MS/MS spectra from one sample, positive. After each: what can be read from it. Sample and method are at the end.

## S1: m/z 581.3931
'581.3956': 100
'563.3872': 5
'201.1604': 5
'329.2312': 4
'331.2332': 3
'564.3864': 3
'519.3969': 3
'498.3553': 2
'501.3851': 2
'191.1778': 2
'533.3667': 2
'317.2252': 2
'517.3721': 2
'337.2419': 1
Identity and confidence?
Unknown. Observed at 5.8 min.

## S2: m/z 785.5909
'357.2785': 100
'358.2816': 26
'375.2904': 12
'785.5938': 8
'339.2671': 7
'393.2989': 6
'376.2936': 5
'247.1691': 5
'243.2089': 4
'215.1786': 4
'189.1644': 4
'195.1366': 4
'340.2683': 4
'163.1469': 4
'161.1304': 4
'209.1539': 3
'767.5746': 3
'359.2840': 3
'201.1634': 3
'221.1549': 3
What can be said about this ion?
Composition C48H81O8+; not identified further. Class: Steroids and steroid derivatives. Observed at 6.0 min.
Peak assignments: 189.1644 C14H21+ | 215.1786 C16H23+ | 247.1691 C16H23O2+ | 339.2671 C24H35O+ | 357.2785 C24H37O2+ | 375.2904 C24H39O3+ | 393.2989 C24H41O4+ | 785.5938 C48H81O8+ (precursor)

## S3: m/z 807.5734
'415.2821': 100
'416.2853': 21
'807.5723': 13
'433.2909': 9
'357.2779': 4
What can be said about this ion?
Composition C48H80NaO8+; not identified further. Class: Steroids and steroid derivatives. Observed at 6.0 min.

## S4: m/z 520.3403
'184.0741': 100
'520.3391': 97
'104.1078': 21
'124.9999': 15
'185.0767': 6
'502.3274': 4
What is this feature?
Fragments are those of a lysophosphatidylcholine. Mass fits LPC 18:2, C26H50NO7P, as [M+H]+. Observed at 6.5 min.
Peak assignments: 104.1078 C5H14NO+ | 124.9999 C2H6O4P+ | 184.0741 C5H15NO4P+ | 502.3274 C26H49NO6P+ (H2O lost) | 520.3391 C26H51NO7P+ (precursor)

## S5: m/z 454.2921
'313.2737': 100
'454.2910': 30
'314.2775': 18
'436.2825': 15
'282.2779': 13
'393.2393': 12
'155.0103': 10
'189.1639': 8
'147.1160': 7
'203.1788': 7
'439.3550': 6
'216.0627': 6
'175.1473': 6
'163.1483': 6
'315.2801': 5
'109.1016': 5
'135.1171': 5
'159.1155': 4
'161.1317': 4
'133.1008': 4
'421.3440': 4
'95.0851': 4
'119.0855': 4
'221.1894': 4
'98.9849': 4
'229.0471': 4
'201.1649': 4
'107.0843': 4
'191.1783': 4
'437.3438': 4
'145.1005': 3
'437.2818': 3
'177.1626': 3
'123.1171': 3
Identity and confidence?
Level 3: LPE 16:0 | C21H44NO7P | [M+H]+. Observed at 6.8 min.
Peak assignments: 95.0851 C7H11+ | 109.1016 C8H13+ | 119.0855 C9H11+ | 133.1008 C10H13+ | 135.1171 C10H15+ | 147.1160 C11H15+ | 155.0103 C3H8O5P+ | 161.1317 C12H17+ | 163.1483 C12H19+ | 175.1473 C13H19+ | 189.1639 C14H21+ | 203.1788 C15H23+ | 216.0627 C5H15NO6P+ | 221.1894 C15H25O+ | 282.2779 C18H36NO+ | 313.2737 C19H37O3+ | 393.2393 C19H38O6P+ (C2H7NO lost) | 436.2825 C21H43NO6P+ (H2O lost) | 454.2910 C21H45NO7P+ (precursor)

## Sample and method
Organism or sample type: Homo sapiens
Mass spectrometer: maXis
Study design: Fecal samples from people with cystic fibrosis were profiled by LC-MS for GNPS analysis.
Sample: clinical group: cystic fibrosis; material: feces
Study: CF Fecal study
Tags: cystic fibrosis, fecal
